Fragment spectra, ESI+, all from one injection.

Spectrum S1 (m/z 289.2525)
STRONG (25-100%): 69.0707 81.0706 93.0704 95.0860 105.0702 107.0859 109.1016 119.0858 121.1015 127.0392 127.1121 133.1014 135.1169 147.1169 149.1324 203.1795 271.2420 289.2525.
Composition C20H33O+; not identified further. (p = 1.00). Collision energy 27.5.
Annotated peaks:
  69.0707: C5H9+
  81.0706: C6H9+
  93.0704: C7H9+ (C13H24O lost)
  95.0860: C7H11+ (C13H22O lost)
  105.0702: C8H9+ (C12H24O lost)
  107.0859: C8H11+ (C12H22O lost)
  109.1016: C8H13+ (C12H20O lost)
  119.0858: C9H11+ (C11H22O lost)
  121.1015: C9H13+ (C11H20O lost)
  127.1121: C8H15O+ (C12H18 lost)
  133.1014: C10H13+ (C10H20O lost)
  135.1169: C10H15+ (C10H18O lost)
  147.1169: C11H15+ (C9H18O lost)
  149.1324: C11H17+ (C9H16O lost)
  203.1795: C15H23+ (C5H10O lost)
  271.2420: C20H31+ (H2O lost)
  289.2525: precursor

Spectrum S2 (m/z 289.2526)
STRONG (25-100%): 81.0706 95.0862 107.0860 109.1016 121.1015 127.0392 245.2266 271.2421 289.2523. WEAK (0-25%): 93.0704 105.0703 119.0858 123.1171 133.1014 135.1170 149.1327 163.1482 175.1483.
Composition C20H33O+; not identified further. (p = 1.00). Collision energy 27.5.
Annotated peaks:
  81.0706: C6H9+
  93.0704: C7H9+ (C13H24O lost)
  95.0862: C7H11+ (C13H22O lost)
  105.0703: C8H9+ (C12H24O lost)
  107.0860: C8H11+ (C12H22O lost)
  109.1016: C8H13+ (C12H20O lost)
  119.0858: C9H11+ (C11H22O lost)
  121.1015: C9H13+ (C11H20O lost)
  123.1171: C9H15+ (C11H18O lost)
  133.1014: C10H13+ (C10H20O lost)
  135.1170: C10H15+ (C10H18O lost)
  149.1327: C11H17+ (C9H16O lost)
  163.1482: C12H19+ (C8H14O lost)
  175.1483: C13H19+ (C7H14O lost)
  245.2266: C18H29+ (C2H4O lost)
  271.2421: C20H31+ (H2O lost)
  289.2523: precursor

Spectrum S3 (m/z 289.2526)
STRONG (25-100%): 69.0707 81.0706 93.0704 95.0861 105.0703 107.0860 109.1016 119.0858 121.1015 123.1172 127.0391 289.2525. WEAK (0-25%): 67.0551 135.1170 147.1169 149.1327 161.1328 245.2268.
Composition C20H33O+; not identified further. (p = 1.00). Collision energy 27.5.
Annotated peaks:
  67.0551: C5H7+
  69.0707: C5H9+
  81.0706: C6H9+
  93.0704: C7H9+ (C13H24O lost)
  95.0861: C7H11+ (C13H22O lost)
  105.0703: C8H9+ (C12H24O lost)
  107.0860: C8H11+ (C12H22O lost)
  109.1016: C8H13+ (C12H20O lost)
  119.0858: C9H11+ (C11H22O lost)
  121.1015: C9H13+ (C11H20O lost)
  123.1172: C9H15+ (C11H18O lost)
  135.1170: C10H15+ (C10H18O lost)
  147.1169: C11H15+ (C9H18O lost)
  149.1327: C11H17+ (C9H16O lost)
  161.1328: C12H17+ (C8H16O lost)
  245.2268: C18H29+ (C2H4O lost)
  289.2525: precursor

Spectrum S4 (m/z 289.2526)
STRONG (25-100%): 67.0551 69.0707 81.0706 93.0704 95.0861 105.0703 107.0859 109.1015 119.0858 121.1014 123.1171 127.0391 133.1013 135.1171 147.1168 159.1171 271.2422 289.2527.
Composition C20H33O+; not identified further. (p = 1.00). Collision energy 27.5.
Annotated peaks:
  67.0551: C5H7+
  69.0707: C5H9+
  81.0706: C6H9+
  93.0704: C7H9+ (C13H24O lost)
  95.0861: C7H11+ (C13H22O lost)
  105.0703: C8H9+ (C12H24O lost)
  107.0859: C8H11+ (C12H22O lost)
  109.1015: C8H13+ (C12H20O lost)
  119.0858: C9H11+ (C11H22O lost)
  121.1014: C9H13+ (C11H20O lost)
  123.1171: C9H15+ (C11H18O lost)
  133.1013: C10H13+ (C10H20O lost)
  135.1171: C10H15+ (C10H18O lost)
  147.1168: C11H15+ (C9H18O lost)
  159.1171: C12H15+ (C8H18O lost)
  271.2422: C20H31+ (H2O lost)
  289.2527: precursor

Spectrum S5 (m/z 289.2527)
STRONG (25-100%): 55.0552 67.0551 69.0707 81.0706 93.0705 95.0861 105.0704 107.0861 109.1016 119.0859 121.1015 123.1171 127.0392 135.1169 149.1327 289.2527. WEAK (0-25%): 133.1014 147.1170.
Composition C20H33O+; not identified further. (p = 1.00). Collision energy 27.5.
Annotated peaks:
  55.0552: C4H7+
  67.0551: C5H7+
  69.0707: C5H9+
  81.0706: C6H9+
  93.0705: C7H9+ (C13H24O lost)
  95.0861: C7H11+ (C13H22O lost)
  105.0704: C8H9+ (C12H24O lost)
  107.0861: C8H11+ (C12H22O lost)
  109.1016: C8H13+ (C12H20O lost)
  119.0859: C9H11+ (C11H22O lost)
  121.1015: C9H13+ (C11H20O lost)
  123.1171: C9H15+ (C11H18O lost)
  133.1014: C10H13+ (C10H20O lost)
  135.1169: C10H15+ (C10H18O lost)
  147.1170: C11H15+ (C9H18O lost)
  149.1327: C11H17+ (C9H16O lost)
  289.2527: precursor

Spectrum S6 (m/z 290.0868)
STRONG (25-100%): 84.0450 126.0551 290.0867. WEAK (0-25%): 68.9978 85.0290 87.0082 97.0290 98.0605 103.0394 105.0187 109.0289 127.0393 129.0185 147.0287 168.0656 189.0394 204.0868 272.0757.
Composition C11H16NO8+; not identified further. (p = 0.98). Collision energy 27.5.
Annotated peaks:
  84.0450: C4H6NO+
  85.0290: C4H5O2+
  87.0082: C3H3O3+
  103.0394: C4H7O3+ (C7H9NO5 lost)
  126.0551: C6H8NO2+ (C5H8O6 lost)
  127.0393: C6H7O3+ (C5H9NO5 lost)
  129.0185: C5H5O4+ (C6H11NO4 lost)
  168.0656: C8H10NO3+ (C3H6O5 lost)
  189.0394: C7H9O6+ (C4H7NO2 lost)
  290.0867: precursor

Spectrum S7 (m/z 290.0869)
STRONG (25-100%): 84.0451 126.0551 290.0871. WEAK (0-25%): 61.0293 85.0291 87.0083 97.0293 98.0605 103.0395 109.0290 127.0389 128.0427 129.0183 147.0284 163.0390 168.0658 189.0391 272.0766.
Composition C11H16NO8+; not identified further. (p = 0.98). Collision energy 27.5.
Annotated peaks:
  84.0451: C4H6NO+
  85.0291: C4H5O2+
  87.0083: C3H3O3+
  103.0395: C4H7O3+ (C7H9NO5 lost)
  109.0290: C6H5O2+ (C5H11NO6 lost)
  126.0551: C6H8NO2+ (C5H8O6 lost)
  127.0389: C6H7O3+ (C5H9NO5 lost)
  129.0183: C5H5O4+ (C6H11NO4 lost)
  168.0658: C8H10NO3+ (C3H6O5 lost)
  189.0391: C7H9O6+ (C4H7NO2 lost)
  272.0766: C11H14NO7+ (H2O lost)
  290.0871: precursor

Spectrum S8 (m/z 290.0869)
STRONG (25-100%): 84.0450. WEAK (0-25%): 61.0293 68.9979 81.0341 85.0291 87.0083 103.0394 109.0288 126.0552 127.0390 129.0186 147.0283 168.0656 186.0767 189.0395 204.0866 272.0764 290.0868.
Composition C11H16NO8+; not identified further. (p = 0.98). Collision energy 27.5.
Annotated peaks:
  84.0450: C4H6NO+
  85.0291: C4H5O2+
  87.0083: C3H3O3+
  103.0394: C4H7O3+ (C7H9NO5 lost)
  126.0552: C6H8NO2+ (C5H8O6 lost)
  129.0186: C5H5O4+ (C6H11NO4 lost)
  168.0656: C8H10NO3+ (C3H6O5 lost)
  189.0395: C7H9O6+ (C4H7NO2 lost)
  272.0764: C11H14NO7+ (H2O lost)
  290.0868: precursor

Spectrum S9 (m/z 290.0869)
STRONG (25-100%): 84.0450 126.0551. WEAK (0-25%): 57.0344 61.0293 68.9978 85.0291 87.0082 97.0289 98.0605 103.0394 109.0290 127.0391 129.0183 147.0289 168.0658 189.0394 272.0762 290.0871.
Composition C11H16NO8+; not identified further. (p = 0.98). Collision energy 27.5.
Annotated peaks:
  84.0450: C4H6NO+
  85.0291: C4H5O2+
  87.0082: C3H3O3+
  98.0605: C5H8NO+ (C6H8O7 lost)
  103.0394: C4H7O3+ (C7H9NO5 lost)
  126.0551: C6H8NO2+ (C5H8O6 lost)
  127.0391: C6H7O3+ (C5H9NO5 lost)
  129.0183: C5H5O4+ (C6H11NO4 lost)
  168.0658: C8H10NO3+ (C3H6O5 lost)
  189.0394: C7H9O6+ (C4H7NO2 lost)
  290.0871: precursor

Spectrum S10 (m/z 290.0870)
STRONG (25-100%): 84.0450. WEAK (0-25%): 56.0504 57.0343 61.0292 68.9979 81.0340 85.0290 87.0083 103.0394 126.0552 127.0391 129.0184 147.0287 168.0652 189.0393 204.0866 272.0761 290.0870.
Composition C11H16NO8+; not identified further. (p = 0.98). Collision energy 27.5.
Annotated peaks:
  84.0450: C4H6NO+
  85.0290: C4H5O2+
  87.0083: C3H3O3+
  103.0394: C4H7O3+ (C7H9NO5 lost)
  126.0552: C6H8NO2+ (C5H8O6 lost)
  129.0184: C5H5O4+ (C6H11NO4 lost)
  189.0393: C7H9O6+ (C4H7NO2 lost)
  272.0761: C11H14NO7+ (H2O lost)
  290.0870: precursor

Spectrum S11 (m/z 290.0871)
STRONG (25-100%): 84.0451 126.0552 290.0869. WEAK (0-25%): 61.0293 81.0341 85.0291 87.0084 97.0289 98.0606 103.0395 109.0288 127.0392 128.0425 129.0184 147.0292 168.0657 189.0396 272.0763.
Composition C11H16NO8+; not identified further. (p = 0.98). Collision energy 27.5.
Annotated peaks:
  84.0451: C4H6NO+
  85.0291: C4H5O2+
  87.0084: C3H3O3+
  97.0289: C5H5O2+ (C6H11NO6 lost)
  98.0606: C5H8NO+ (C6H8O7 lost)
  103.0395: C4H7O3+ (C7H9NO5 lost)
  109.0288: C6H5O2+ (C5H11NO6 lost)
  126.0552: C6H8NO2+ (C5H8O6 lost)
  127.0392: C6H7O3+ (C5H9NO5 lost)
  129.0184: C5H5O4+ (C6H11NO4 lost)
  147.0292: C5H7O5+ (C6H9NO3 lost)
  168.0657: C8H10NO3+ (C3H6O5 lost)
  189.0396: C7H9O6+ (C4H7NO2 lost)
  272.0763: C11H14NO7+ (H2O lost)
  290.0869: precursor

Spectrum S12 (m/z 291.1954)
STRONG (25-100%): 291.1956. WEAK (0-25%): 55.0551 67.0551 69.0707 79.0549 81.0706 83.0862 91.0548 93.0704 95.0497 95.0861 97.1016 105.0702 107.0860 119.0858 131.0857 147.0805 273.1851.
Composition C18H27O3+; not identified further. (p = 1.00). Collision energy 27.5.
Annotated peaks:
  55.0551: C4H7+
  67.0551: C5H7+
  69.0707: C5H9+
  79.0549: C6H7+
  81.0706: C6H9+
  83.0862: C6H11+
  91.0548: C7H7+
  93.0704: C7H9+ (C11H18O3 lost)
  95.0497: C6H7O+ (C12H20O2 lost)
  95.0861: C7H11+ (C11H16O3 lost)
  97.1016: C7H13+ (C11H14O3 lost)
  105.0702: C8H9+ (C10H18O3 lost)
  107.0860: C8H11+ (C10H16O3 lost)
  119.0858: C9H11+ (C9H16O3 lost)
  131.0857: C10H11+ (C8H16O3 lost)
  147.0805: C10H11O+ (C8H16O2 lost)
  273.1851: C18H25O2+ (H2O lost)
  291.1956: precursor

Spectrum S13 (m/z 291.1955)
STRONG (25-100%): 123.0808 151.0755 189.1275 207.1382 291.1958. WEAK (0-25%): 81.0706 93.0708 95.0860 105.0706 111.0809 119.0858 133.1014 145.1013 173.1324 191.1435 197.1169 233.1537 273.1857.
Composition C18H27O3+; not identified further. (p = 0.99). Collision energy 27.5.
Annotated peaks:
  81.0706: C6H9+
  93.0708: C7H9+ (C11H18O3 lost)
  95.0860: C7H11+ (C11H16O3 lost)
  105.0706: C8H9+ (C10H18O3 lost)
  111.0809: C7H11O+ (C11H16O2 lost)
  119.0858: C9H11+ (C9H16O3 lost)
  123.0808: C8H11O+ (C10H16O2 lost)
  133.1014: C10H13+ (C8H14O3 lost)
  145.1013: C11H13+ (C7H14O3 lost)
  151.0755: C9H11O2+ (C9H16O lost)
  173.1324: C13H17+ (C5H10O3 lost)
  189.1275: C13H17O+ (C5H10O2 lost)
  191.1435: C13H19O+ (C5H8O2 lost)
  197.1169: C11H17O3+ (C7H10 lost)
  207.1382: C13H19O2+ (C5H8O lost)
  233.1537: C15H21O2+ (C3H6O lost)
  273.1857: C18H25O2+ (H2O lost)
  291.1958: precursor

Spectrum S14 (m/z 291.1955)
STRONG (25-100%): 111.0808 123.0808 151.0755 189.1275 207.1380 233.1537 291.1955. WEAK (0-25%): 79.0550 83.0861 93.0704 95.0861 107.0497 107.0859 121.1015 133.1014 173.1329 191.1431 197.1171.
Composition C18H27O3+; not identified further. (p = 0.99). Collision energy 27.5.
Annotated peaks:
  79.0550: C6H7+
  83.0861: C6H11+
  93.0704: C7H9+ (C11H18O3 lost)
  95.0861: C7H11+ (C11H16O3 lost)
  107.0497: C7H7O+ (C11H20O2 lost)
  107.0859: C8H11+ (C10H16O3 lost)
  111.0808: C7H11O+ (C11H16O2 lost)
  121.1015: C9H13+ (C9H14O3 lost)
  123.0808: C8H11O+ (C10H16O2 lost)
  133.1014: C10H13+ (C8H14O3 lost)
  151.0755: C9H11O2+ (C9H16O lost)
  173.1329: C13H17+ (C5H10O3 lost)
  189.1275: C13H17O+ (C5H10O2 lost)
  191.1431: C13H19O+ (C5H8O2 lost)
  197.1171: C11H17O3+ (C7H10 lost)
  207.1380: C13H19O2+ (C5H8O lost)
  233.1537: C15H21O2+ (C3H6O lost)
  291.1955: precursor

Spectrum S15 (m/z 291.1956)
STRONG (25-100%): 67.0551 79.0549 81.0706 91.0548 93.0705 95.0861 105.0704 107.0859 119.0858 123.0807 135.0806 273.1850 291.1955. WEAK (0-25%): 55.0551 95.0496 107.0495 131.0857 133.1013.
Composition C18H27O3+; not identified further. (p = 1.00). Collision energy 27.5.
Annotated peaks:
  55.0551: C4H7+
  67.0551: C5H7+
  79.0549: C6H7+
  81.0706: C6H9+
  91.0548: C7H7+
  93.0705: C7H9+ (C11H18O3 lost)
  95.0496: C6H7O+ (C12H20O2 lost)
  95.0861: C7H11+ (C11H16O3 lost)
  105.0704: C8H9+ (C10H18O3 lost)
  107.0495: C7H7O+ (C11H20O2 lost)
  107.0859: C8H11+ (C10H16O3 lost)
  119.0858: C9H11+ (C9H16O3 lost)
  123.0807: C8H11O+ (C10H16O2 lost)
  131.0857: C10H11+ (C8H16O3 lost)
  133.1013: C10H13+ (C8H14O3 lost)
  135.0806: C9H11O+ (C9H16O2 lost)
  273.1850: C18H25O2+ (H2O lost)
  291.1955: precursor

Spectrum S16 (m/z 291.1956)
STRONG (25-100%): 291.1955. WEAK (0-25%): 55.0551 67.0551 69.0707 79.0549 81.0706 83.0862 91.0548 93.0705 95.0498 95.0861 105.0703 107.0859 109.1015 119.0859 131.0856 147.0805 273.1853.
Composition C18H27O3+; not identified further. (p = 1.00). Collision energy 27.5.
Annotated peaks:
  55.0551: C4H7+
  67.0551: C5H7+
  69.0707: C5H9+
  79.0549: C6H7+
  81.0706: C6H9+
  83.0862: C6H11+
  91.0548: C7H7+
  93.0705: C7H9+ (C11H18O3 lost)
  95.0498: C6H7O+ (C12H20O2 lost)
  95.0861: C7H11+ (C11H16O3 lost)
  105.0703: C8H9+ (C10H18O3 lost)
  107.0859: C8H11+ (C10H16O3 lost)
  109.1015: C8H13+ (C10H14O3 lost)
  119.0859: C9H11+ (C9H16O3 lost)
  131.0856: C10H11+ (C8H16O3 lost)
  147.0805: C10H11O+ (C8H16O2 lost)
  273.1853: C18H25O2+ (H2O lost)
  291.1955: precursor

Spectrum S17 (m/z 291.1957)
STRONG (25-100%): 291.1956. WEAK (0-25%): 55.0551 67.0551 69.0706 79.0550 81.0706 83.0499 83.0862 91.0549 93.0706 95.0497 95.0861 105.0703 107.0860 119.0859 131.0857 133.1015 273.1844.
Composition C18H27O3+; not identified further. (p = 1.00). Collision energy 27.5.
Annotated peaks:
  55.0551: C4H7+
  67.0551: C5H7+
  69.0706: C5H9+
  79.0550: C6H7+
  81.0706: C6H9+
  83.0499: C5H7O+
  83.0862: C6H11+
  91.0549: C7H7+
  93.0706: C7H9+ (C11H18O3 lost)
  95.0497: C6H7O+ (C12H20O2 lost)
  95.0861: C7H11+ (C11H16O3 lost)
  105.0703: C8H9+ (C10H18O3 lost)
  107.0860: C8H11+ (C10H16O3 lost)
  119.0859: C9H11+ (C9H16O3 lost)
  131.0857: C10H11+ (C8H16O3 lost)
  133.1015: C10H13+ (C8H14O3 lost)
  291.1956: precursor

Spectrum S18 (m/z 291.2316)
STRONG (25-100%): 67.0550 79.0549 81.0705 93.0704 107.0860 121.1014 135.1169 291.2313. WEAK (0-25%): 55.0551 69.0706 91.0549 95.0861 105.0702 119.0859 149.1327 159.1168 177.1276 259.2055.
Composition C19H31O2+; not identified further. (p = 1.00). Collision energy 27.5.
Annotated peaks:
  55.0551: C4H7+
  67.0550: C5H7+
  69.0706: C5H9+
  79.0549: C6H7+
  81.0705: C6H9+
  91.0549: C7H7+
  93.0704: C7H9+ (C12H22O2 lost)
  95.0861: C7H11+ (C12H20O2 lost)
  105.0702: C8H9+ (C11H22O2 lost)
  107.0860: C8H11+ (C11H20O2 lost)
  119.0859: C9H11+ (C10H20O2 lost)
  121.1014: C9H13+ (C10H18O2 lost)
  135.1169: C10H15+ (C9H16O2 lost)
  149.1327: C11H17+ (C8H14O2 lost)
  159.1168: C12H15+ (C7H16O2 lost)
  177.1276: C12H17O+ (C7H14O lost)
  259.2055: C18H27O+ (CH4O lost)
  291.2313: precursor

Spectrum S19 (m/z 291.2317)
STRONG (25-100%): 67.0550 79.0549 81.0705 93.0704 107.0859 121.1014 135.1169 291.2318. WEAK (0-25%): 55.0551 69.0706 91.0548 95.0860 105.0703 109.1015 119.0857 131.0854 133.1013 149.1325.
Composition C19H31O2+; not identified further. Class: Fatty Acyls. (p = 1.00). Collision energy 27.5.
Annotated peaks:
  55.0551: C4H7+
  67.0550: C5H7+
  69.0706: C5H9+
  79.0549: C6H7+
  81.0705: C6H9+
  91.0548: C7H7+
  93.0704: C7H9+ (C12H22O2 lost)
  95.0860: C7H11+ (C12H20O2 lost)
  105.0703: C8H9+ (C11H22O2 lost)
  107.0859: C8H11+ (C11H20O2 lost)
  109.1015: C8H13+ (C11H18O2 lost)
  119.0857: C9H11+ (C10H20O2 lost)
  121.1014: C9H13+ (C10H18O2 lost)
  131.0854: C10H11+ (C9H20O2 lost)
  133.1013: C10H13+ (C9H18O2 lost)
  135.1169: C10H15+ (C9H16O2 lost)
  149.1325: C11H17+ (C8H14O2 lost)
  291.2318: precursor

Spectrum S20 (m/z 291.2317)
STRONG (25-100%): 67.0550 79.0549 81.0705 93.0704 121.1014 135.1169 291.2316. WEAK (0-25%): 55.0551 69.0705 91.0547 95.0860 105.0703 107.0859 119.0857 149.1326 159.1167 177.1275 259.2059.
Composition C19H31O2+; not identified further. (p = 1.00). Collision energy 27.5.
Annotated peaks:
  55.0551: C4H7+
  67.0550: C5H7+
  69.0705: C5H9+
  79.0549: C6H7+
  81.0705: C6H9+
  91.0547: C7H7+
  93.0704: C7H9+ (C12H22O2 lost)
  95.0860: C7H11+ (C12H20O2 lost)
  105.0703: C8H9+ (C11H22O2 lost)
  107.0859: C8H11+ (C11H20O2 lost)
  119.0857: C9H11+ (C10H20O2 lost)
  121.1014: C9H13+ (C10H18O2 lost)
  135.1169: C10H15+ (C9H16O2 lost)
  149.1326: C11H17+ (C8H14O2 lost)
  159.1167: C12H15+ (C7H16O2 lost)
  177.1275: C12H17O+ (C7H14O lost)
  259.2059: C18H27O+ (CH4O lost)
  291.2316: precursor

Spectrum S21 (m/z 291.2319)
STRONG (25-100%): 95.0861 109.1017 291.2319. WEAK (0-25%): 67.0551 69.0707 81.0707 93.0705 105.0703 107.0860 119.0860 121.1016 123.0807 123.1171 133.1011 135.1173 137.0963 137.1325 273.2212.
Composition C19H31O2+; not identified further. (p = 1.00). Collision energy 27.5.
Annotated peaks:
  67.0551: C5H7+
  69.0707: C5H9+
  81.0707: C6H9+
  93.0705: C7H9+ (C12H22O2 lost)
  95.0861: C7H11+ (C12H20O2 lost)
  105.0703: C8H9+ (C11H22O2 lost)
  107.0860: C8H11+ (C11H20O2 lost)
  109.1017: C8H13+ (C11H18O2 lost)
  119.0860: C9H11+ (C10H20O2 lost)
  121.1016: C9H13+ (C10H18O2 lost)
  123.0807: C8H11O+ (C11H20O lost)
  123.1171: C9H15+ (C10H16O2 lost)
  133.1011: C10H13+ (C9H18O2 lost)
  135.1173: C10H15+ (C9H16O2 lost)
  137.0963: C9H13O+ (C10H18O lost)
  137.1325: C10H17+ (C9H14O2 lost)
  273.2212: C19H29O+ (H2O lost)
  291.2319: precursor

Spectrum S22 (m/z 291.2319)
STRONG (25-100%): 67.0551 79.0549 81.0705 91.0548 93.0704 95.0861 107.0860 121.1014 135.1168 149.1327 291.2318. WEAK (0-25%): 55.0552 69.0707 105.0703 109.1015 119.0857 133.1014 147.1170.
Composition C19H31O2+; not identified further. Class: Fatty Acyls. (p = 1.00). Collision energy 27.5.
Annotated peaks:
  55.0552: C4H7+
  67.0551: C5H7+
  69.0707: C5H9+
  79.0549: C6H7+
  81.0705: C6H9+
  91.0548: C7H7+
  93.0704: C7H9+ (C12H22O2 lost)
  95.0861: C7H11+ (C12H20O2 lost)
  105.0703: C8H9+ (C11H22O2 lost)
  107.0860: C8H11+ (C11H20O2 lost)
  109.1015: C8H13+ (C11H18O2 lost)
  119.0857: C9H11+ (C10H20O2 lost)
  121.1014: C9H13+ (C10H18O2 lost)
  133.1014: C10H13+ (C9H18O2 lost)
  135.1168: C10H15+ (C9H16O2 lost)
  147.1170: C11H15+ (C8H16O2 lost)
  149.1327: C11H17+ (C8H14O2 lost)
  291.2318: precursor

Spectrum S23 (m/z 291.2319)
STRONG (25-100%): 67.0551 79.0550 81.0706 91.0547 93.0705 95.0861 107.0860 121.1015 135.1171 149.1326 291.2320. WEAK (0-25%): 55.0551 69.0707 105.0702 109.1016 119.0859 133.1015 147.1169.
Composition C19H31O2+; not identified further. (p = 1.00). Collision energy 27.5.
Annotated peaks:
  55.0551: C4H7+
  67.0551: C5H7+
  69.0707: C5H9+
  79.0550: C6H7+
  81.0706: C6H9+
  91.0547: C7H7+
  93.0705: C7H9+ (C12H22O2 lost)
  95.0861: C7H11+ (C12H20O2 lost)
  105.0702: C8H9+ (C11H22O2 lost)
  107.0860: C8H11+ (C11H20O2 lost)
  109.1016: C8H13+ (C11H18O2 lost)
  119.0859: C9H11+ (C10H20O2 lost)
  121.1015: C9H13+ (C10H18O2 lost)
  133.1015: C10H13+ (C9H18O2 lost)
  135.1171: C10H15+ (C9H16O2 lost)
  147.1169: C11H15+ (C8H16O2 lost)
  149.1326: C11H17+ (C8H14O2 lost)
  291.2320: precursor

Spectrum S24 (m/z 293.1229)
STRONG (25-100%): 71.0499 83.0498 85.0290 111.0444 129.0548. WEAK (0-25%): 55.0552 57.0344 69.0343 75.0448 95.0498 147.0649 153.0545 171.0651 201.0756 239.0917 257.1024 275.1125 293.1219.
Composition C12H21O8+; not identified further. (p = 1.00). Collision energy 27.5.
Annotated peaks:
  55.0552: C4H7+
  57.0344: C3H5O+
  69.0343: C4H5O+
  71.0499: C4H7O+
  75.0448: C3H7O2+
  83.0498: C5H7O+
  85.0290: C4H5O2+
  95.0498: C6H7O+ (C6H14O7 lost)
  111.0444: C6H7O2+ (C6H14O6 lost)
  129.0548: C6H9O3+ (C6H12O5 lost)
  147.0649: C6H11O4+ (C6H10O4 lost)
  153.0545: C8H9O3+ (C4H12O5 lost)
  171.0651: C8H11O4+ (C4H10O4 lost)
  201.0756: C9H13O5+ (C3H8O3 lost)
  239.0917: C12H15O5+ (3 H2O lost)
  257.1024: C12H17O6+ (2 H2O lost)
  275.1125: C12H19O7+ (H2O lost)
  293.1219: precursor

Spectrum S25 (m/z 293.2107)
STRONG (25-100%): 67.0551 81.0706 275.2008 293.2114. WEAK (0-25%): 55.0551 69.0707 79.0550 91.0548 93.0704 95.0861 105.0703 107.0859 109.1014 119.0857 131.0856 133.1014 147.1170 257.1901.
Likely formula C18H28O3 ([M+H]+, ion C18H29O3+). (p = 0.82). Collision energy 27.5.
Annotated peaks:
  55.0551: C4H7+
  67.0551: C5H7+
  69.0707: C5H9+
  79.0550: C6H7+
  81.0706: C6H9+
  91.0548: C7H7+
  93.0704: C7H9+
  95.0861: C7H11+ (C11H18O3 lost)
  105.0703: C8H9+ (C10H20O3 lost)
  107.0859: C8H11+ (C10H18O3 lost)
  109.1014: C8H13+ (C10H16O3 lost)
  119.0857: C9H11+ (C9H18O3 lost)
  131.0856: C10H11+ (C8H18O3 lost)
  133.1014: C10H13+ (C8H16O3 lost)
  147.1170: C11H15+ (C7H14O3 lost)
  257.1901: C18H25O+ (2 H2O lost)
  275.2008: C18H27O2+ (H2O lost)
  293.2114: precursor

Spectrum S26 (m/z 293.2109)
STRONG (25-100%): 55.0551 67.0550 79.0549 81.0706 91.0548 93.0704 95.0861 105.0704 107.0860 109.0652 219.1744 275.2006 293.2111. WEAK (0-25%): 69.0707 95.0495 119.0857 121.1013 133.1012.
Composition C18H29O3+; not identified further. (p = 1.00). Collision energy 27.5.
Annotated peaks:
  55.0551: C4H7+
  67.0550: C5H7+
  69.0707: C5H9+
  79.0549: C6H7+
  81.0706: C6H9+
  91.0548: C7H7+
  93.0704: C7H9+
  95.0495: C6H7O+ (C12H22O2 lost)
  95.0861: C7H11+ (C11H18O3 lost)
  105.0704: C8H9+ (C10H20O3 lost)
  107.0860: C8H11+ (C10H18O3 lost)
  109.0652: C7H9O+ (C11H20O2 lost)
  119.0857: C9H11+ (C9H18O3 lost)
  121.1013: C9H13+ (C9H16O3 lost)
  133.1012: C10H13+ (C8H16O3 lost)
  219.1744: C15H23O+ (C3H6O2 lost)
  275.2006: C18H27O2+ (H2O lost)
  293.2111: precursor

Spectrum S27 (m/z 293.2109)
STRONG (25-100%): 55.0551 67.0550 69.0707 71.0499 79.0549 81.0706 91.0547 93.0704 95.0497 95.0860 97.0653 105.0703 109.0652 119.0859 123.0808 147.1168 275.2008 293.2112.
Composition C18H29O3+; not identified further. Class: Fatty Acyls. (p = 1.00). Collision energy 27.5.
Annotated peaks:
  55.0551: C4H7+
  67.0550: C5H7+
  69.0707: C5H9+
  71.0499: C4H7O+
  79.0549: C6H7+
  81.0706: C6H9+
  91.0547: C7H7+
  93.0704: C7H9+
  95.0497: C6H7O+ (C12H22O2 lost)
  95.0860: C7H11+ (C11H18O3 lost)
  97.0653: C6H9O+ (C12H20O2 lost)
  105.0703: C8H9+ (C10H20O3 lost)
  109.0652: C7H9O+ (C11H20O2 lost)
  119.0859: C9H11+ (C9H18O3 lost)
  123.0808: C8H11O+ (C10H18O2 lost)
  147.1168: C11H15+ (C7H14O3 lost)
  275.2008: C18H27O2+ (H2O lost)
  293.2112: precursor

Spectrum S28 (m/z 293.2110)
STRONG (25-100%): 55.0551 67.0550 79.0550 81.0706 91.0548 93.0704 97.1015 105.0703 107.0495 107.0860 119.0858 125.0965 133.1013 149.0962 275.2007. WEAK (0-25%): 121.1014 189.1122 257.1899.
Likely formula C18H28O3 ([M+H]+, ion C18H29O3+). (p = 0.76). Collision energy 27.5.
Annotated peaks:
  55.0551: C4H7+
  67.0550: C5H7+
  79.0550: C6H7+
  81.0706: C6H9+
  91.0548: C7H7+
  93.0704: C7H9+
  97.1015: C7H13+ (C11H16O3 lost)
  105.0703: C8H9+ (C10H20O3 lost)
  107.0495: C7H7O+ (C11H22O2 lost)
  107.0860: C8H11+ (C10H18O3 lost)
  119.0858: C9H11+ (C9H18O3 lost)
  121.1014: C9H13+ (C9H16O3 lost)
  125.0965: C8H13O+ (C10H16O2 lost)
  133.1013: C10H13+ (C8H16O3 lost)
  149.0962: C10H13O+ (C8H16O2 lost)
  257.1899: C18H25O+ (2 H2O lost)
  275.2007: C18H27O2+ (H2O lost)

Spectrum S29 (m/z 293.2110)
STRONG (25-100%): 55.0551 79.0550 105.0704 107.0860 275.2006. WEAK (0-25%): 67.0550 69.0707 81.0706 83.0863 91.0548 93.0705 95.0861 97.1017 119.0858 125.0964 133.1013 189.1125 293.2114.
Composition C18H29O3+; not identified further. (p = 0.99). Collision energy 27.5.
Annotated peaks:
  55.0551: C4H7+
  67.0550: C5H7+
  69.0707: C5H9+
  79.0550: C6H7+
  81.0706: C6H9+
  83.0863: C6H11+
  91.0548: C7H7+
  93.0705: C7H9+
  95.0861: C7H11+ (C11H18O3 lost)
  97.1017: C7H13+ (C11H16O3 lost)
  105.0704: C8H9+ (C10H20O3 lost)
  107.0860: C8H11+ (C10H18O3 lost)
  119.0858: C9H11+ (C9H18O3 lost)
  125.0964: C8H13O+ (C10H16O2 lost)
  133.1013: C10H13+ (C8H16O3 lost)
  275.2006: C18H27O2+ (H2O lost)
  293.2114: precursor

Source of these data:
Source given for the study: Solidago canadensis
MS platform: Q Exactive
Project: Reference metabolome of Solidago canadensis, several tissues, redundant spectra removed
